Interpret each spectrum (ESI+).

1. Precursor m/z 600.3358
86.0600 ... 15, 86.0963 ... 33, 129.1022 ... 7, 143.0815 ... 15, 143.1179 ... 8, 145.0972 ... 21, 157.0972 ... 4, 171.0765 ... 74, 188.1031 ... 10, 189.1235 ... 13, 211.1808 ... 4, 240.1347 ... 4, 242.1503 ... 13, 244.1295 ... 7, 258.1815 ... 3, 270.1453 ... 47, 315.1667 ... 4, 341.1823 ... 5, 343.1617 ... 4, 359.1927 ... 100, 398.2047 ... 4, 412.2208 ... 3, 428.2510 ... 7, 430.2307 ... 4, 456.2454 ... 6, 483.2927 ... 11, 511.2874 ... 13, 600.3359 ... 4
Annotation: C26H46N7O9+; most likely C26H45N7O9 as [M+H]+. No structure assigned. Eluted at 196 s.
Peaks:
- 86.0600 C4H8NO+
- 86.0963 C5H12N+
- 129.1022 C6H13N2O+
- 143.0815 C6H11N2O2+
- 143.1179 C7H15N2O+
- 145.0972 C6H13N2O2+
- 171.0765 C7H11N2O3+
- 188.1031 C7H14N3O3+
- 189.1235 C8H17N2O3+
- 211.1808 C12H23N2O+
- 240.1347 C11H18N3O3+
- 242.1503 C11H20N3O3+
- 244.1295 C10H18N3O4+
- 341.1823 C15H25N4O5+
- 343.1617 C14H23N4O6+
- 359.1927 C15H27N4O6+
- 428.2510 C19H34N5O6+ (C7H12N2O3 lost)
- 430.2307 C18H32N5O7+ (C8H14N2O2 lost)
- 456.2454 C20H34N5O7+ (C6H12N2O2 lost)
- 483.2927 C22H39N6O6+ (C4H7NO3 lost)
- 511.2874 C23H39N6O7+ (C3H7NO2 lost)
- 600.3359 C26H46N7O9+ (precursor)

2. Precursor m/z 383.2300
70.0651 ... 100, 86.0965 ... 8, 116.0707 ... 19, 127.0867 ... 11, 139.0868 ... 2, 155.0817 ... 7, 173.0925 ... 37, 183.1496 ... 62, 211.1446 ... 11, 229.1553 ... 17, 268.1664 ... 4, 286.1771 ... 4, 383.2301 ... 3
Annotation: C18H31N4O5+; most likely C18H30N4O5 as [M+H]+. No structure assigned. Likely class: Polypeptides. Eluted at 192 s.
Peaks:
- 70.0651 C4H8N+
- 86.0965 C5H12N+
- 116.0707 C5H10NO2+
- 127.0867 C6H11N2O+
- 155.0817 C7H11N2O2+
- 173.0925 C7H13N2O3+
- 183.1496 C10H19N2O+
- 211.1446 C11H19N2O2+ (C7H12N2O3 lost)
- 229.1553 C11H21N2O3+ (C7H10N2O2 lost)
- 268.1664 C13H22N3O3+ (C5H9NO2 lost)
- 286.1771 C13H24N3O4+ (C5H7NO lost)
- 383.2301 C18H31N4O5+ (precursor)
Chance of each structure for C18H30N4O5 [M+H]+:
- CCC(C)C(NC(=O)C1CCCN1)C(=O)NCC(=O)N1CCCC1C(=O)O (in silico) (0.07)
- CC(C)CC(NC(=O)C1CCCN1)C(=O)NCC(=O)N1CCCC1C(=O)O (in silico) (0.06)
- not listed (0.87)

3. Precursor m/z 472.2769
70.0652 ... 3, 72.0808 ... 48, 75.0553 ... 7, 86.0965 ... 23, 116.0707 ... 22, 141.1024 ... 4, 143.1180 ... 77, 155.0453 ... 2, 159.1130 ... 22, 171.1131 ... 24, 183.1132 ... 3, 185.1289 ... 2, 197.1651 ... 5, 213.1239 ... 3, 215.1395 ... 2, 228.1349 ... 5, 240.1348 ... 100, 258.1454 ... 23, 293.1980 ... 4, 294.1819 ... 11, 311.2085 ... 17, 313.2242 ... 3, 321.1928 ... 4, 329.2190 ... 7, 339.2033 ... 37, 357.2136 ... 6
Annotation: C21H38N5O7+; most likely C21H37N5O7 as [M+H]+. No structure assigned. Eluted at 195 s.
Peaks:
- 72.0808 C4H10N+
- 75.0553 C2H7N2O+
- 86.0965 C5H12N+
- 116.0707 C5H10NO2+
- 141.1024 C7H13N2O+
- 143.1180 C7H15N2O+
- 159.1130 C7H15N2O2+
- 171.1131 C8H15N2O2+
- 197.1651 C11H21N2O+
- 228.1349 C10H18N3O3+
- 240.1348 C11H18N3O3+
- 258.1454 C11H20N3O4+
- 293.1980 C15H25N4O2+ (C6H13NO5 lost)
- 294.1819 C15H24N3O3+ (C6H14N2O4 lost)
- 311.2085 C15H27N4O3+ (C6H11NO4 lost)
- 321.1928 C16H25N4O3+ (C5H13NO4 lost)
- 329.2190 C15H29N4O4+ (C6H9NO3 lost)
- 339.2033 C16H27N4O4+ (C5H11NO3 lost)
- 357.2136 C16H29N4O5+ (C5H9NO2 lost)

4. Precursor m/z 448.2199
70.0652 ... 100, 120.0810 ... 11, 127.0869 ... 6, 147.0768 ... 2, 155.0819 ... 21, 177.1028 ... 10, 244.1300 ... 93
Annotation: C21H30N5O6+; most likely C21H29N5O6 as [M+H]+. No structure assigned. Likely class: Polypeptides. Eluted at 194 s.
Peaks:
- 70.0652 C4H8N+
- 120.0810 C8H10N+
- 127.0869 C6H11N2O+
- 155.0819 C7H11N2O2+
- 177.1028 C10H13N2O+
- 244.1300 C10H18N3O4+
Chance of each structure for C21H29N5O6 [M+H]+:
- CC(NC(=O)C1CCCN1C(=O)CN)C(=O)NCC(=O)NC(Cc1ccccc1)C(=O)O (in silico) (0.22)
- not listed (0.78)

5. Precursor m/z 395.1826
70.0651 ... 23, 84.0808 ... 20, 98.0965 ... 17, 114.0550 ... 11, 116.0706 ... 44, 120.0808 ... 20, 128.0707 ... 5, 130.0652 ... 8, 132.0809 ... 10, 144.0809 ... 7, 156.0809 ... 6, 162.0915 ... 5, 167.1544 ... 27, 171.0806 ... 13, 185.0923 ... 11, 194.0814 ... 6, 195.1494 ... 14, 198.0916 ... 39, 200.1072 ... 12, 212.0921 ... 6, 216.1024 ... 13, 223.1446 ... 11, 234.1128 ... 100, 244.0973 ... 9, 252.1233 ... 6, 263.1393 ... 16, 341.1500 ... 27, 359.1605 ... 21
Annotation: C19H27N2O7+; most likely C19H26N2O7 as [M+H]+. No structure assigned. Eluted at 197 s.
Peaks:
- 70.0651 C4H8N+
- 84.0808 C5H10N+
- 98.0965 C6H12N+
- 114.0550 C5H8NO2+
- 116.0706 C5H10NO2+
- 120.0808 C8H10N+
- 128.0707 C6H10NO2+
- 130.0652 C9H8N+
- 132.0809 C9H10N+
- 144.0809 C10H10N+
- 156.0809 C11H10N+
- 162.0915 C10H12NO+
- 167.1544 C10H19N2+
- 171.0806 C12H11O+
- 185.0923 C8H13N2O3+
- 194.0814 C10H12NO3+
- 195.1494 C11H19N2O+
- 198.0916 C13H12NO+ (C6H15NO6 lost)
- 200.1072 C13H14NO+ (C6H13NO6 lost)
- 212.0921 C10H14NO4+ (C9H13NO3 lost)
- 216.1024 C13H14NO2+ (C6H13NO5 lost)
- 223.1446 C12H19N2O2+ (C7H8O5 lost)
- 234.1128 C13H16NO3+ (C6H11NO4 lost)
- 244.0973 C14H14NO3+ (C5H13NO4 lost)
- 252.1233 C13H18NO4+ (C6H9NO3 lost)
- 263.1393 C14H19N2O3+ (C5H8O4 lost)
- 341.1500 C19H21N2O4+ (3 H2O lost)
- 359.1605 C19H23N2O5+ (2 H2O lost)

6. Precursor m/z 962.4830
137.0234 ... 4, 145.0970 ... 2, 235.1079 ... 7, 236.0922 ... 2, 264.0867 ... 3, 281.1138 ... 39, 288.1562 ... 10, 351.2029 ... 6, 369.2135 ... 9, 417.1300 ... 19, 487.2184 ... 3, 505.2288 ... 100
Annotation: Not annotated. Eluted at 202 s.

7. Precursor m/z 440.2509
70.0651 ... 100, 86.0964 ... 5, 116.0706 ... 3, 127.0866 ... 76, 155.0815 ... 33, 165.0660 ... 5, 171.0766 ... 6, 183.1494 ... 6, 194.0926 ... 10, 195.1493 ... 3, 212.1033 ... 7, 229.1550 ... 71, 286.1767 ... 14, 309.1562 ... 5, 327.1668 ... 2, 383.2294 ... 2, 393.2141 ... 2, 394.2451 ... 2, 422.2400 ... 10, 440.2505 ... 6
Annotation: C20H34N5O6+; most likely C20H33N5O6 as [M+H]+. No structure assigned. Likely class: Polypeptides. Eluted at 190 s.
Peaks:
- 70.0651 C4H8N+
- 86.0964 C5H12N+
- 127.0866 C6H11N2O+
- 155.0815 C7H11N2O2+
- 165.0660 C8H9N2O2+
- 171.0766 C7H11N2O3+
- 183.1494 C10H19N2O+
- 194.0926 C9H12N3O2+
- 212.1033 C9H14N3O3+
- 229.1550 C11H21N2O3+
- 286.1767 C13H24N3O4+ (C7H10N2O2 lost)
- 309.1562 C14H21N4O4+ (C6H13NO2 lost)
- 422.2400 C20H32N5O5+ (H2O lost)
- 440.2505 C20H34N5O6+ (precursor)

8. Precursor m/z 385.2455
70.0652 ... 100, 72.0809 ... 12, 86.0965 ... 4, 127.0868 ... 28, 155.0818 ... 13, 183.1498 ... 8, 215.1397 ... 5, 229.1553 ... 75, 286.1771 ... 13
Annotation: C18H33N4O5+; most likely C18H32N4O5 as [M+H]+. No structure assigned. Eluted at 199 s.
Peaks:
- 70.0652 C4H8N+
- 72.0809 C4H10N+
- 127.0868 C6H11N2O+
- 155.0818 C7H11N2O2+
- 183.1498 C10H19N2O+
- 215.1397 C10H19N2O3+ (C8H14N2O2 lost)
- 229.1553 C11H21N2O3+ (C7H12N2O2 lost)
- 286.1771 C13H24N3O4+ (C5H9NO lost)
Chance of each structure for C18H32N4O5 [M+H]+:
- CC(C)CC(NC(=O)C1CCCN1C(=O)CNC(=O)C(N)C(C)C)C(=O)O (in silico) (0.04)
- CCC(C)C(NC(=O)C1CCCN1C(=O)CNC(=O)C(N)C(C)C)C(=O)O (in silico) (0.04)
- CCC(C)C(NC(=O)C1CCCN1C(=O)C(NC(=O)CN)C(C)C)C(=O)O (in silico) (0.03)
- not listed (0.89)

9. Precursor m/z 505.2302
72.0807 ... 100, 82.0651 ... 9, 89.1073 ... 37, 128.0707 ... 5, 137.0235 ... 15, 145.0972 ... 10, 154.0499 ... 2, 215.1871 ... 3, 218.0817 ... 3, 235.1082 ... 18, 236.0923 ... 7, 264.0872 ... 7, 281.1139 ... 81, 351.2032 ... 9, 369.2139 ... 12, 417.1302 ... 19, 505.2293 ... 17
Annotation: C24H33N4O8+; most likely C24H32N4O8 as [M+H]+. No structure assigned. Likely class: Benzene and substituted derivatives. Eluted at 202 s.
Peaks:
- 72.0807 C4H10N+
- 82.0651 C5H8N+
- 89.1073 C4H13N2+
- 128.0707 C6H10NO2+
- 137.0235 C7H5O3+
- 145.0972 C6H13N2O2+
- 235.1082 C12H15N2O3+
- 236.0923 C12H14NO4+
- 264.0872 C13H14NO5+
- 281.1139 C13H17N2O5+
- 351.2032 C17H27N4O4+ (C7H6O4 lost)
- 369.2139 C17H29N4O5+ (C7H4O3 lost)
- 417.1302 C20H21N2O8+ (C4H12N2 lost)
- 505.2293 C24H33N4O8+ (precursor)
Chance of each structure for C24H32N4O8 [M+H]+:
- NCCCCNC(=O)C(CCC(O)CNC(=O)c1cccc(O)c1O)NC(=O)c1cccc(O)c1O (in silico) (0.05)
- NCCCCNC(=O)C(NC(=O)c1cccc(O)c1O)C(O)CCCNC(=O)c1cccc(O)c1O (in silico) (0.05)
- not listed (0.90)

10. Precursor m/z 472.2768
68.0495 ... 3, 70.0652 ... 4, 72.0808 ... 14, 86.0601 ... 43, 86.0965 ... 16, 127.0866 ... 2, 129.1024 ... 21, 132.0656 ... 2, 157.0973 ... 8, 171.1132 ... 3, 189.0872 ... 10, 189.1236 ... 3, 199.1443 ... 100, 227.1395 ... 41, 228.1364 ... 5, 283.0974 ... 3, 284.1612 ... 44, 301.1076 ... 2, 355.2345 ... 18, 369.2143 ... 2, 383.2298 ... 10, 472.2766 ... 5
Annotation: C21H38N5O7+; most likely C21H37N5O7 as [M+H]+. No structure assigned. Likely class: Polypeptides. Eluted at 190 s.
Peaks:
- 70.0652 C4H8N+
- 72.0808 C4H10N+
- 86.0601 C4H8NO+
- 86.0965 C5H12N+
- 129.1024 C6H13N2O+
- 157.0973 C7H13N2O2+
- 189.0872 C7H13N2O4+
- 199.1443 C10H19N2O2+
- 227.1395 C11H19N2O3+
- 284.1612 C13H22N3O4+ (C8H16N2O3 lost)
- 355.2345 C17H31N4O4+ (C4H7NO3 lost)
- 383.2298 C18H31N4O5+ (C3H7NO2 lost)
- 472.2766 C21H38N5O7+ (precursor)

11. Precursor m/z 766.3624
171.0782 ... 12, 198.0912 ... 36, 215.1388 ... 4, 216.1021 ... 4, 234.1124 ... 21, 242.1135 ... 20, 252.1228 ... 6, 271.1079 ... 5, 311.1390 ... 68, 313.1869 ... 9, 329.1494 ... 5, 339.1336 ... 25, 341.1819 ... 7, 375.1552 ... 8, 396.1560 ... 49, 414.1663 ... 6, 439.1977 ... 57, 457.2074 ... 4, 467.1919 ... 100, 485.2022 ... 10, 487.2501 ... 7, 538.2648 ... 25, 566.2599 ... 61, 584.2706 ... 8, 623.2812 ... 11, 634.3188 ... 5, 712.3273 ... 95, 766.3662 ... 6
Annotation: Not annotated. Eluted at 192 s.

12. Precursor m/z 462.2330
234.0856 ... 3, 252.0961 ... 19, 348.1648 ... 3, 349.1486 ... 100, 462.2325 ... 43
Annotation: C20H33N5NaO6+; most likely C20H33N5O6 as [M+Na]+. No structure assigned. Likely class: Polypeptides. Eluted at 188 s.
Peaks:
- 252.0961 C9H15N3NaO4+
- 349.1486 C14H22N4NaO5+ (C6H11NO lost)
- 462.2325 C20H33N5NaO6+ (precursor)

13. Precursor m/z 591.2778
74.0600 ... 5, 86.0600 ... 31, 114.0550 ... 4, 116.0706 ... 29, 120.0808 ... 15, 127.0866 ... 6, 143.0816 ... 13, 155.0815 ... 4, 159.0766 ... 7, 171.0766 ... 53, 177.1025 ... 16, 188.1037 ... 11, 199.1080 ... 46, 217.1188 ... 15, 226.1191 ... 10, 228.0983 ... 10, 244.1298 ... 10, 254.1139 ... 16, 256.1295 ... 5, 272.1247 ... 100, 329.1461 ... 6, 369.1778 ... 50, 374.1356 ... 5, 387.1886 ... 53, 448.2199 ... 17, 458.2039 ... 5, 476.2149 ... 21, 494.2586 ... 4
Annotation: C27H39N6O9+; most likely C27H38N6O9 as [M+H]+. No structure assigned. Eluted at 191 s.
Peaks:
- 74.0600 C3H8NO+
- 86.0600 C4H8NO+
- 114.0550 C5H8NO2+
- 116.0706 C5H10NO2+
- 120.0808 C8H10N+
- 127.0866 C6H11N2O+
- 143.0816 C6H11N2O2+
- 159.0766 C6H11N2O3+
- 171.0766 C7H11N2O3+
- 177.1025 C10H13N2O+
- 188.1037 C7H14N3O3+
- 199.1080 C9H15N2O3+
- 226.1191 C10H16N3O3+
- 228.0983 C9H14N3O4+
- 244.1298 C10H18N3O4+
- 254.1139 C11H16N3O4+
- 256.1295 C11H18N3O4+
- 272.1247 C11H18N3O5+
- 329.1461 C13H21N4O6+
- 369.1778 C16H25N4O6+
- 374.1356 C18H20N3O6+
- 387.1886 C16H27N4O7+
- 448.2199 C21H30N5O6+ (C6H9NO3 lost)
- 458.2039 C22H28N5O6+ (C5H11NO3 lost)
- 476.2149 C22H30N5O7+ (C5H9NO2 lost)

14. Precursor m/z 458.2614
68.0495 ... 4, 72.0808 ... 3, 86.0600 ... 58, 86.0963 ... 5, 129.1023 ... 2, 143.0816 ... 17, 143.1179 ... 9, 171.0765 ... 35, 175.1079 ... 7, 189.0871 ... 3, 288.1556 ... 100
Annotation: C20H36N5O7+; most likely C20H35N5O7 as [M+H]+. No structure assigned. Likely class: Carboxylic acids and derivatives. Eluted at 200 s.
Peaks:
- 86.0600 C4H8NO+
- 86.0963 C5H12N+
- 143.0816 C6H11N2O2+
- 143.1179 C7H15N2O+
- 171.0765 C7H11N2O3+
- 175.1079 C7H15N2O3+
- 288.1556 C12H22N3O5+ (C8H14N2O2 lost)

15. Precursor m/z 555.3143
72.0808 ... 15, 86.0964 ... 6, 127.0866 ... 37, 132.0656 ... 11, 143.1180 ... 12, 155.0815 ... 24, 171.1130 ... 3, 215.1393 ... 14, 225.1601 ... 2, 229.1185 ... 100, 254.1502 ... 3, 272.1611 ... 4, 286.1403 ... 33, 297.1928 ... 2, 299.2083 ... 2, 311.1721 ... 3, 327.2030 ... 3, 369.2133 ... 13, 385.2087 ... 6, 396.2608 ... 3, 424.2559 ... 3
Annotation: C25H43N6O8+; most likely C25H42N6O8 as [M+H]+. No structure assigned. Eluted at 189 s.
Peaks:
- 72.0808 C4H10N+
- 86.0964 C5H12N+
- 127.0866 C6H11N2O+
- 132.0656 C5H10NO3+
- 143.1180 C7H15N2O+
- 155.0815 C7H11N2O2+
- 215.1393 C10H19N2O3+
- 229.1185 C10H17N2O4+
- 272.1611 C12H22N3O4+
- 286.1403 C12H20N3O5+
- 369.2133 C17H29N4O5+ (C8H14N2O3 lost)
- 385.2087 C17H29N4O6+ (C8H14N2O2 lost)

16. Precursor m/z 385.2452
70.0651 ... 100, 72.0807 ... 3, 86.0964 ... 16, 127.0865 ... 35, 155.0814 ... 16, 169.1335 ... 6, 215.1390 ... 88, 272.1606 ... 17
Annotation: C18H33N4O5+; most likely C18H32N4O5 as [M+H]+. No structure assigned. Eluted at 193 s.
Peaks:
- 70.0651 C4H8N+
- 86.0964 C5H12N+
- 127.0865 C6H11N2O+
- 155.0814 C7H11N2O2+
- 169.1335 C9H17N2O+
- 215.1390 C10H19N2O3+ (C8H14N2O2 lost)
- 272.1606 C12H22N3O4+ (C6H11NO lost)
Chance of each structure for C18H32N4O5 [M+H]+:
- CC(C)CC(N)C(=O)NCC(=O)N1CCCC1C(=O)NC(C(=O)O)C(C)C (in silico) (0.11)
- CCC(C)C(N)C(=O)NCC(=O)N1CCCC1C(=O)NC(C(=O)O)C(C)C (in silico) (0.09)
- not listed (0.80)

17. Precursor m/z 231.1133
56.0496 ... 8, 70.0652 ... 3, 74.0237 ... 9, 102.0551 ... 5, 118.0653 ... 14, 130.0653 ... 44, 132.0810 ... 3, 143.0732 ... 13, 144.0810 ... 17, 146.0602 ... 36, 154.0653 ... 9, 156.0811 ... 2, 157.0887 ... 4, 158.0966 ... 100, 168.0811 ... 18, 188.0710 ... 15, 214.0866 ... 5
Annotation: Tetrahydroharman-3-carboxylic acid, C13H14N2O2, [M+H]+, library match (level 2). SMILES c12c([nH]c3ccccc13)C(C)NC(C(=O)O)C2 No standard was run, so an isomer is possible. Compound class: Alkaloids and derivatives / Harmala alkaloids. Eluted at 200 s.
Peaks:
- 56.0496 C3H6N+ (C10H9NO2 lost)
- 74.0237 C2H4NO2+ (C11H11N lost)
- 102.0551 C4H8NO2+ (C9H7N lost)
- 118.0653 C8H8N+ (C5H7NO2 lost)
- 130.0653 C9H8N+ indolylmethyl (quinolinium)
- 132.0810 C9H10N+ (C4H5NO2 lost)
- 143.0732 C10H9N+•
- 144.0810 C10H10N+ (C3H5NO2 lost)
- 146.0602 C9H8NO+ (C4H7NO lost)
- 154.0653 C11H8N+ (C2H7NO2 lost)
- 156.0811 C11H10N+ (C2H5NO2 lost)
- 158.0966 C11H12N+ (C2H3NO2 lost)
- 168.0811 C12H10N+ (CH5NO2 lost)
- 188.0710 C11H10NO2+ (C2H5N lost)
- 214.0866 C13H12NO2+ (NH3 lost)

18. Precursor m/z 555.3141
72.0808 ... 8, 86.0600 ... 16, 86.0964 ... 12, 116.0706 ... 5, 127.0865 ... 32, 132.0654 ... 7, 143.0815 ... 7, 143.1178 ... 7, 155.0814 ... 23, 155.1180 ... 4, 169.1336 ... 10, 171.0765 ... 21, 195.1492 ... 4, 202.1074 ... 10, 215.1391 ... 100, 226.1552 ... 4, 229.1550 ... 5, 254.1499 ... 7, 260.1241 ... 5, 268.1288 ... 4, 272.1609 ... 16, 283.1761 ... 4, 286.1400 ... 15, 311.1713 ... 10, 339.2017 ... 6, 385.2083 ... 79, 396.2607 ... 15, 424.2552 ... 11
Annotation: C25H43N6O8+; most likely C25H42N6O8 as [M+H]+. No structure assigned. Eluted at 200 s.
Peaks:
- 72.0808 C4H10N+
- 86.0600 C4H8NO+
- 86.0964 C5H12N+
- 116.0706 C5H10NO2+
- 127.0865 C6H11N2O+
- 132.0654 C5H10NO3+
- 143.0815 C6H11N2O2+
- 143.1178 C7H15N2O+
- 155.0814 C7H11N2O2+
- 155.1180 C8H15N2O+
- 169.1336 C9H17N2O+
- 171.0765 C7H11N2O3+
- 202.1074 C9H16NO4+
- 215.1391 C10H19N2O3+
- 226.1552 C11H20N3O2+
- 229.1550 C11H21N2O3+
- 254.1499 C12H20N3O3+
- 260.1241 C10H18N3O5+
- 272.1609 C12H22N3O4+
- 286.1400 C12H20N3O5+
- 385.2083 C17H29N4O6+ (C8H14N2O2 lost)
- 424.2552 C20H34N5O5+ (C5H9NO3 lost)

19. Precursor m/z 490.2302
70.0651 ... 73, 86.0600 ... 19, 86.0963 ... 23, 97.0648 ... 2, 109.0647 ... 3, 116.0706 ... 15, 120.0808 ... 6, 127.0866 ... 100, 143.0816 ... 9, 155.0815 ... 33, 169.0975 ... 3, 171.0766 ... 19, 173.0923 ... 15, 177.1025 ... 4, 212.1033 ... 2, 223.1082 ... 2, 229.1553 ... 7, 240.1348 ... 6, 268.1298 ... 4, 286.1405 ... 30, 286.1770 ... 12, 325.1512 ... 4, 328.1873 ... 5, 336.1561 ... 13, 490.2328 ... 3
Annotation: C23H32N5O7+; most likely C23H31N5O7 as [M+H]+. No structure assigned. Likely class: Polypeptides. Eluted at 189 s.
Peaks:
- 70.0651 C4H8N+
- 86.0600 C4H8NO+
- 86.0963 C5H12N+
- 116.0706 C5H10NO2+
- 120.0808 C8H10N+
- 127.0866 C6H11N2O+
- 143.0816 C6H11N2O2+
- 155.0815 C7H11N2O2+
- 171.0766 C7H11N2O3+
- 173.0923 C7H13N2O3+
- 177.1025 C10H13N2O+
- 229.1553 C11H21N2O3+
- 240.1348 C11H18N3O3+
- 268.1298 C12H18N3O4+
- 286.1405 C12H20N3O5+
- 286.1770 C13H24N3O4+
- 328.1873 C15H26N3O5+ (C8H6N2O2 lost)
- 336.1561 C16H22N3O5+ (C7H10N2O2 lost)
- 490.2328 C23H32N5O7+ (precursor)
Chance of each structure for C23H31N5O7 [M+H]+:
- NCC(=O)N1CCCC1C(=O)N1CC(O)CC1C(=O)NCC(=O)NC(Cc1ccccc1)C(=O)O (in silico) (0.21)
- not listed (0.79)

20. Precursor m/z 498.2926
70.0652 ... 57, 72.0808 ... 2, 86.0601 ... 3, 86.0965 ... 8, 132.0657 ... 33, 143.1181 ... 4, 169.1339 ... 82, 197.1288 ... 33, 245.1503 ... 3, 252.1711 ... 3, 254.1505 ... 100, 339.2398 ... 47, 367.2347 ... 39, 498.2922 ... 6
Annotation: C23H40N5O7+; most likely C23H39N5O7 as [M+H]+. No structure assigned. Likely class: Polypeptides. Eluted at 198 s.
Peaks:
- 70.0652 C4H8N+
- 86.0965 C5H12N+
- 132.0657 C5H10NO3+
- 169.1339 C9H17N2O+
- 197.1288 C10H17N2O2+
- 254.1505 C12H20N3O3+
- 339.2398 C17H31N4O3+ (C6H9NO4 lost)
- 367.2347 C18H31N4O4+ (C5H9NO3 lost)
- 498.2922 C23H40N5O7+ (precursor)

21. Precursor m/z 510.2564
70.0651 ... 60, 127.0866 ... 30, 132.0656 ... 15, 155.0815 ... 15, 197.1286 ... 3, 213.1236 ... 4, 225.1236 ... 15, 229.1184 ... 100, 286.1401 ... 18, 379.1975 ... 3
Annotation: C23H36N5O8+; most likely C23H35N5O8 as [M+H]+. No structure assigned. Likely class: Polypeptides. Eluted at 193 s.
Peaks:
- 70.0651 C4H8N+
- 127.0866 C6H11N2O+
- 132.0656 C5H10NO3+
- 155.0815 C7H11N2O2+
- 213.1236 C10H17N2O3+
- 225.1236 C11H17N2O3+
- 229.1184 C10H17N2O4+
- 286.1401 C12H20N3O5+

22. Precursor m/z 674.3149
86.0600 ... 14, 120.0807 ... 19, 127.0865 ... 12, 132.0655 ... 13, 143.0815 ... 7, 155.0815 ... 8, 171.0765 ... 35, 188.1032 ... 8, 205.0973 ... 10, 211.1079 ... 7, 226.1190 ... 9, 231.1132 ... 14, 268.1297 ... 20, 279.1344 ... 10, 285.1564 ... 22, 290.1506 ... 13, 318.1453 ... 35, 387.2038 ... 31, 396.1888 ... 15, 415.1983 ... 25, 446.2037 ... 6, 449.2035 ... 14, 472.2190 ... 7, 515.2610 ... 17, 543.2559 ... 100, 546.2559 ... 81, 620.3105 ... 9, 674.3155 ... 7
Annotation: C31H44N7O10+; most likely C31H43N7O10 as [M+H]+. No structure assigned. Likely class: Polypeptides. Eluted at 192 s.
Peaks:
- 86.0600 C4H8NO+
- 120.0807 C8H10N+
- 127.0865 C6H11N2O+
- 132.0655 C5H10NO3+
- 143.0815 C6H11N2O2+
- 155.0815 C7H11N2O2+
- 171.0765 C7H11N2O3+
- 188.1032 C7H14N3O3+
- 205.0973 C11H13N2O2+
- 211.1079 C10H15N2O3+
- 226.1190 C10H16N3O3+
- 231.1132 C13H15N2O2+
- 285.1564 C12H21N4O4+
- 290.1506 C15H20N3O3+
- 387.2038 C20H27N4O4+
- 396.1888 C17H26N5O6+
- 415.1983 C21H27N4O5+
- 449.2035 C21H29N4O7+
- 543.2559 C26H35N6O7+ (C5H9NO3 lost)
- 546.2559 C26H36N5O8+ (C5H8N2O2 lost)
- 674.3155 C31H44N7O10+ (precursor)

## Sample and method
Organism: Burkholderia
Mass spectrometer: Orbitrap ID-X
Study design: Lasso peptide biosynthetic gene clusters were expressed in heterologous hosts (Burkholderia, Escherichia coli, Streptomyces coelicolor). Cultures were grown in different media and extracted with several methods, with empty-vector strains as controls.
Extract: butanol
Method: Orbitrap ID-X LC-MS/MS
Medium: 2S4G
Title: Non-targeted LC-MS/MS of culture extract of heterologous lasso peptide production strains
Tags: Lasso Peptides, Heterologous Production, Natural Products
